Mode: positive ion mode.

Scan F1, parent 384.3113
# +, ≤ 4 %
368.302	93.067
# ++, 4–15 %
123.085	105.071	86.059 [C4H8NO+]
# +++, 15–50 %
367.304
# ++++, > 50 %
384.312 [C22H42NO4+ precursor]	366.301 [C22H40NO3+ loss of H2O]	122.081 [C4H12NO3+]	104.070 [C4H10NO2+]
Result: Ion formula C22H42NO4+; adduct and structure open. Class: Fatty Acyls. (p = 0.97). Eluted at 5.3 min.

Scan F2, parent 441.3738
# +++, 15–50 %
441.374 [C30H49O2+ precursor]	424.364	247.203	219.175	207.176	203.180 [C15H23+]	193.156	133.101 [C10H13+]	95.085 [C7H11+]
# ++++, > 50 %
423.360 [C30H47O+ loss of H2O]
Result: Ion formula C30H49O2+; adduct and structure open. Class: Prenol lipids. (p = 0.99). Eluted at 5.4 min.
Ranked candidates: Protopanaxatriol, CC(C)=CCCC(C)(O)C1CCC2(C)C1C(O)CC1C3(C)CCC(O)C(C)(C)C3C(O)CC12C as [M+H-2H2O]+ (0.30); soyasapogenol B, CC1(C)CC(O)C2(C)CCC3(C)C(=CCC4C5(C)CCC(O)C(C)(CO)C5CCC43C)C2C1 as [M+H-H2O]+ (0.04); none of these (0.66)

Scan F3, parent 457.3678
# ++, 4–15 %
440.362	247.205 [C17H27O+]	245.190 [C17H25O+]	219.174 [C15H23O+]	203.179 [C15H23+]	201.164 [C15H21+]	175.149
# +++, 15–50 %
439.361	421.344 [C30H45O+ loss of 2 H2O]
# ++++, > 50 %
457.368 [C30H49O3+ precursor]
Result: Ion formula C30H49O3+; adduct and structure open. (p = 1.00). Eluted at 5.4 min.
Ranked candidates for C30H50O4 [M+H-H2O]+: Soyasapogenol A, CC1(C)CC2C3=CCC4C5(C)CCC(O)C(C)(CO)C5CCC4(C)C3(C)CCC2(C)C(O)C1O (0.15); none of these (0.85)

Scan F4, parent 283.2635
# +++, 15–50 %
181.158 [C12H21O+]	167.143 [C11H19O+]	163.147	149.132 [C11H17+]	135.116 [C10H15+]	125.097	97.101 [C7H13+]	83.085 [C6H11+]
# ++++, > 50 %
265.252 [C18H33O+ loss of H2O]	247.243 [C18H31+ loss of 2 H2O]
Result: Ion formula C18H35O2+; adduct and structure open. (p = 1.00). Eluted at 5.4 min.

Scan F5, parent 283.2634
# +++, 15–50 %
163.147	149.132 [C11H17+]	139.112 [C9H15O+]	135.117 [C10H15+]	97.101 [C7H13+]	95.085 [C7H11+]	85.101 [C6H13+]	83.085 [C6H11+]
# ++++, > 50 %
265.252 [C18H33O+ loss of H2O]	247.242 [C18H31+ loss of 2 H2O]
Result: Ion formula C18H35O2+; adduct and structure open. (p = 1.00). Eluted at 5.4 min.

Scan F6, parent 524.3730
# +, ≤ 4 %
134.082
# ++, 4–15 %
506.363	341.305 [C21H41O3+]	132.065 [C5H10NO3+]	124.998	86.096 [C5H12N+]
# +++, 15–50 %
522.421	104.107 [C5H14NO+]
# ++++, > 50 %
524.374 [C26H55NO7P+ precursor]	184.073 [C5H15NO4P+]
Result: Level 3: LPC 18:0 | C26H54NO7P | [M+H]+. Eluted at 5.5 min.

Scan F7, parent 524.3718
# +, ≤ 4 %
507.362	258.112	185.077	124.998	86.097 [C5H12N+]
# ++, 4–15 %
506.361 [C26H53NO6P+ loss of H2O]	104.106 [C5H14NO+]
# +++, 15–50 %
522.417	184.073 [C5H15NO4P+]
# ++++, > 50 %
524.371 [C26H55NO7P+ precursor]
Result: Level 3: LPC 18:0 | C26H54NO7P | [M+H]+. Eluted at 5.5 min.

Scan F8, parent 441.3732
# +++, 15–50 %
424.365	247.206 [C17H27O+]	233.190 [C16H25O+]	221.190 [C15H25O+]	219.173 [C15H23O+]	215.179 [C16H23+]	203.180 [C15H23+]	163.148 [C12H19+]
# ++++, > 50 %
441.373 [C30H49O2+ precursor]	423.363 [C30H47O+ loss of H2O]
Result: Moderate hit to Soyaspongenol C, CC1(C)C=CC2(C)CCC3(C)C(=CCC4C5(C)CCC(O)C(C)(CO)C5CCC43C)C2C1; C30H48O2 as [M+H]+. The formula is firmer than the structure. Belongs to Prenol lipids. Eluted at 5.6 min.

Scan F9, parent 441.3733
# +++, 15–50 %
424.366	247.206 [C17H27O+]	233.190 [C16H25O+]	221.190 [C15H25O+]	215.179 [C16H23+]	203.180 [C15H23+]	163.148 [C12H19+]	95.085 [C7H11+]
# ++++, > 50 %
441.373 [C30H49O2+ precursor]	423.362 [C30H47O+ loss of H2O]
Result: [M+H]+ of C30H48O2. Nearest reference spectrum Soyaspongenol C, CC1(C)C=CC2(C)CCC3(C)C(=CCC4C5(C)CCC(O)C(C)(CO)C5CCC43C)C2C1; the fit is partial, so an isomer is as likely. Compound class: Prenol lipids. Eluted at 5.6 min.

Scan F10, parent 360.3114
# +, ≤ 4 %
324.295
# ++, 4–15 %
343.296	105.073	95.085 [C7H11+]	86.060 [C4H8NO+]	85.103
# +++, 15–50 %
360.312 [C20H42NO4+ precursor]
# ++++, > 50 %
342.300 [C20H40NO3+ loss of H2O]	122.080 [C4H12NO3+]	104.070 [C4H10NO2+]
Result: Ion C20H42NO4+, likely [M+H]+ of C20H41NO4; structure open. Class: Fatty Acyls. (p = 0.98). Eluted at 5.6 min.
Ranked candidates for C20H41NO4 [M+H]+: [2-amino-3-hydroxy-2-(hydroxymethyl)propyl] hexadecanoate, CCCCCCCCCCCCCCCC(=O)OCC(N)(CO)CO (0.43); [bis(2-hydroxyethyl)amino] hexadecanoate, CCCCCCCCCCCCCCCC(=O)ON(CCO)CCO (0.27); none of these (0.30)

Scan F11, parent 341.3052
# +++, 15–50 %
324.298	305.290	109.101 [C8H13+]	97.099	93.069 [C7H9+]
# ++++, > 50 %
323.293 [C21H39O2+ loss of H2O]	287.272 [C21H35+ loss of 3 H2O]	121.101 [C9H13+]	95.086 [C7H11+]	81.070 [C6H9+]
Result: Ion C21H41O3+, likely [M+H]+ of C21H40O3; structure open. (p = 0.97). Eluted at 5.7 min.
Ranked candidates for C21H40O3 [M+H]+: henicosa-12,15-diene-1,2,4-triol, CCCCCC=CCC=CCCCCCCCC(O)CC(O)CO (0.27); henicosa-12,15-diene-1,2,3-triol, CCCCCC=CCC=CCCCCCCCCC(O)C(O)CO (0.05); none of these (0.68)

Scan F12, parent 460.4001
# +, ≤ 4 %
159.054	123.079	105.074	87.044	86.059
# +++, 15–50 %
443.392	122.081 [C4H12NO3+]	104.070 [C4H10NO2+]
# ++++, > 50 %
460.400 [C26H54NO5+ precursor]	442.389 [C26H52NO4+ loss of H2O]
Result: Best ion formula, uncertain: C26H54NO5+. (p = 0.68). Eluted at 5.7 min.

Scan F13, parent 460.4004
# +, ≤ 4 %
444.378	421.102	165.089	111.114	86.060 [C4H8NO+]
# +++, 15–50 %
443.394	122.081 [C4H12NO3+]	104.071 [C4H10NO2+]
# ++++, > 50 %
460.400 [C26H54NO5+ precursor]	442.388 [C26H52NO4+ loss of H2O]
Result: Best ion formula, uncertain: C26H54NO5+. (p = 0.68). Eluted at 5.7 min.

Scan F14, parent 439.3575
# +++, 15–50 %
421.346 [C30H45O+ loss of H2O]	409.349	285.221 [C20H29O+]	273.221 [C19H29O+]	219.173 [C15H23O+]	195.173	193.156	175.148 [C13H19+]
# ++++, > 50 %
439.357 [C30H47O2+ precursor]	245.190 [C17H25O+]
Result: Ion formula C30H47O2+; adduct and structure open. (p = 1.00). Eluted at 5.7 min.

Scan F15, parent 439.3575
# ++, 4–15 %
285.221 [C20H29O+]	139.113	135.115
# +++, 15–50 %
421.348	409.347 [C29H45O+ loss of CH2O]	273.221 [C19H29O+]	219.174 [C15H23O+]	95.084
# ++++, > 50 %
439.358 [C30H47O2+ precursor]	245.191 [C17H25O+]
Result: Ion formula C30H47O2+; adduct and structure open. (p = 1.00). Eluted at 5.8 min.

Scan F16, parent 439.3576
# +++, 15–50 %
421.347 [C30H45O+ loss of H2O]	409.346 [C29H45O+ loss of CH2O]	285.220 [C20H29O+]	273.221 [C19H29O+]	219.174 [C15H23O+]	177.162	135.116 [C10H15+]	95.086 [C7H11+]
# ++++, > 50 %
439.357 [C30H47O2+ precursor]	245.189 [C17H25O+]
Result: Ion formula C30H47O2+; adduct and structure open. (p = 1.00). Eluted at 5.8 min.

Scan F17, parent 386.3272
# +, ≤ 4 %
384.324	350.292	123.085	105.071
# ++, 4–15 %
86.060 [C4H8NO+]
# +++, 15–50 %
369.320	122.081 [C4H12NO3+]
# ++++, > 50 %
386.327 [C22H44NO4+ precursor]	368.315 [C22H42NO3+ loss of H2O]	104.070 [C4H10NO2+]
Result: Ion formula C22H44NO4+; adduct and structure open. Class: Fatty Acyls. (p = 1.00). Eluted at 5.8 min.

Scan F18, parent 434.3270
# ++, 4–15 %
417.321	370.305	126.088	118.088	107.086
# +++, 15–50 %
434.326 [C26H44NO4+ precursor]	136.076 [C8H10NO+]
# ++++, > 50 %
416.316 [C26H42NO3+ loss of H2O]	398.304 [C26H40NO2+ loss of 2 H2O]	100.076 [C5H10NO+]
Result: Ion formula C26H44NO4+; adduct and structure open. (p = 0.98). Eluted at 5.9 min.

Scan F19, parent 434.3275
# ++, 4–15 %
370.324	289.253 [C20H33O+]	126.092
# +++, 15–50 %
434.324 [C26H44NO4+ precursor]	417.323	414.385	399.312 [C26H41NO2+•]	100.076 [C5H10NO+]
# ++++, > 50 %
416.319	398.305 [C26H40NO2+ loss of 2 H2O]
Result: Ion formula C26H44NO4+; adduct and structure open. (p = 0.97). Eluted at 5.9 min.

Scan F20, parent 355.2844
# ++, 4–15 %
338.282	165.164 [C12H21+]
# +++, 15–50 %
355.284	337.273 [C21H37O3+ loss of H2O]	264.240	246.230	109.100 [C8H13+]	95.086 [C7H11+]
# ++++, > 50 %
263.237 [C18H31O+ loss of C3H8O3]	245.226 [C18H29+]
Result: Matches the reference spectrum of MG 18:2: C21H38O4, ion [M+H]+. (monoacylglycerol). Eluted at 5.9 min.
